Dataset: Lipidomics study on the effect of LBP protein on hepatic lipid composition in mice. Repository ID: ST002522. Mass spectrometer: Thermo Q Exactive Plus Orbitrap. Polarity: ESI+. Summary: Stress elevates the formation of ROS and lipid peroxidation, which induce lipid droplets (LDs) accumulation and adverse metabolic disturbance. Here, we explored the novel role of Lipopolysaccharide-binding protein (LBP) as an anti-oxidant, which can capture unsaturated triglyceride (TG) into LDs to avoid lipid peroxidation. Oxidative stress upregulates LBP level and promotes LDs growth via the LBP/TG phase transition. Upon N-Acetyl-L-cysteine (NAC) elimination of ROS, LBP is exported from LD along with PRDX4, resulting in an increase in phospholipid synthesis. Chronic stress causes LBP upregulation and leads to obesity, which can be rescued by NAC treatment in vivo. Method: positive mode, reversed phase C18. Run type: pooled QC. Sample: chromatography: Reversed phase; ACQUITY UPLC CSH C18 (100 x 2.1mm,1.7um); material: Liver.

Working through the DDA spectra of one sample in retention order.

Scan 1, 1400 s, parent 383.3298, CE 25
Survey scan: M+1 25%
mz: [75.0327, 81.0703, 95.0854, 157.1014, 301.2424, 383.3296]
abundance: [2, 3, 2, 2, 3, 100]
ann: [null, "C6H9+", "C7H11+", "C12H13+", null, "C27H43O+ precursor"]
Interpretation: Composition C27H43O+; not identified further. Class: Steroids and steroid derivatives. Confidence 0.99.
Candidates for C27H42O [M+H]+, with the chance of each: 19% 3,5-cholestadien-7-one, CC(C)CCCC(C)C1CCC2C3C(=O)C=C4C=CCCC4(C)C3CCC12C; 16% Cholest-4,6-Dien-3-One, CC(C)CCCC(C)C1CCC2C3C=CC4=CC(=O)CCC4(C)C3CCC12C; 10% CC(C)CCCC(C)C1CCC2C3=CC(=O)C45CC4CCC5(C)C3CCC21C; 7% CC(C)CCCC(C)C1CCC2C3C(C=O)=C4C=CCCC4(C)C3CCC12C; 48% other

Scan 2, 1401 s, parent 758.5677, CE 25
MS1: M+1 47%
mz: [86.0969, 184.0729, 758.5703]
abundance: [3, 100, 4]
ann: [null, "C5H15NO4P+", "C42H81NO8P+ precursor"]
Interpretation: [M+H]+ of PC 34:2, C42H80NO8P. Confidence 0.99.

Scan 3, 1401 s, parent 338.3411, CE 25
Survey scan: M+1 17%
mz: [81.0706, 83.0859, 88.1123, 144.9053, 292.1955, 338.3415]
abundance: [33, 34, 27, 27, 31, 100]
ann: ["C6H9+", "C6H11+", "C5H14N+", null, null, "C22H44NO+ precursor"]
Interpretation: Composition C22H44NO+; not identified further. Confidence 0.99.

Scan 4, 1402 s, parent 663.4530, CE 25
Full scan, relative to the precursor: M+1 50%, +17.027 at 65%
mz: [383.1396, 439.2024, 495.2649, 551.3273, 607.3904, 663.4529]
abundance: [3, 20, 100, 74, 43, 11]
ann: ["C22H24O4P+", "C26H32O4P+", "C30H40O4P+", "C34H48O4P+", "C38H56O4P+ loss of C4H8", "C42H64O4P+ precursor"]
Interpretation: Level 2: Tris(2,4-di-tert-butylphenyl)phosphate | C42H63O4P | [M+H]+ | CC(C)(C)c1ccc(OP(=O)(Oc2ccc(C(C)(C)C)cc2C(C)(C)C)Oc2ccc(C(C)(C)C)cc2C(C)(C)C)c(C(C)(C)C)c1

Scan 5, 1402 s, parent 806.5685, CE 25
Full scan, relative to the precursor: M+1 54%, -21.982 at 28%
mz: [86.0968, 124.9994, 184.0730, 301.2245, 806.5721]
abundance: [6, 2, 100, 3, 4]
ann: ["C5H12N+", null, "C5H15NO4P+", null, "C46H81NO8P+ precursor"]
Interpretation: [M+H]+ of PC 38:6, C46H80NO8P. Confidence 0.96.

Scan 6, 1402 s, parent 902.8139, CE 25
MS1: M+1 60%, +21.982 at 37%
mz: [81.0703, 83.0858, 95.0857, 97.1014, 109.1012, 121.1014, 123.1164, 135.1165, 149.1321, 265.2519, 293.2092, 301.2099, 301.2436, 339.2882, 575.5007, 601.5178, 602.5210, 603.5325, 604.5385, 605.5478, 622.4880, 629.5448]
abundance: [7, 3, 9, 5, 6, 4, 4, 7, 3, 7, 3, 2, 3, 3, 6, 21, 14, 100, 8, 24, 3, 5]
ann: ["C6H9+", null, "C7H11+", "C7H13+", "C8H13+", null, null, "C10H15+", null, "C18H33O+", null, null, null, null, null, "C39H69O4+", null, null, null, null, null, null]
Interpretation: triacylglycerol; TG 54:3; C57H104O6; [M+NH4]+. Sum composition; the individual chains are not resolved.

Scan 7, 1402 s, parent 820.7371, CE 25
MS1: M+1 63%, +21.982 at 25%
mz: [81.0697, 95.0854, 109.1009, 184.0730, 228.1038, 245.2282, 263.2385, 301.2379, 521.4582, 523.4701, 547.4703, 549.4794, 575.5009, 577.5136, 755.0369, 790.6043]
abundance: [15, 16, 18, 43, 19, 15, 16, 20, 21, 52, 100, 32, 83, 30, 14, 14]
ann: ["C6H9+", "C7H11+", "C8H13+", null, null, null, "C18H31O+", "C17H33O4+", "C33H61O4+", null, null, null, null, null, null, null]
Interpretation: triacylglycerol; TG 48:2; C51H94O6; [M+NH4]+. Sum composition; the individual chains are not resolved.

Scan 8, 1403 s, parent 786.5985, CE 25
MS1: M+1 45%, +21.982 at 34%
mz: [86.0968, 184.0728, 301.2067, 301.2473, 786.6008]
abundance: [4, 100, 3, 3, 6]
ann: ["C5H12N+", "C5H15NO4P+", null, null, "C44H85NO8P+ precursor"]
Interpretation: Fragments are those of a phosphatidylcholine. Mass fits PC 36:2, C44H84NO8P, as [M+H]+. Only the total of carbons and double bonds is known.
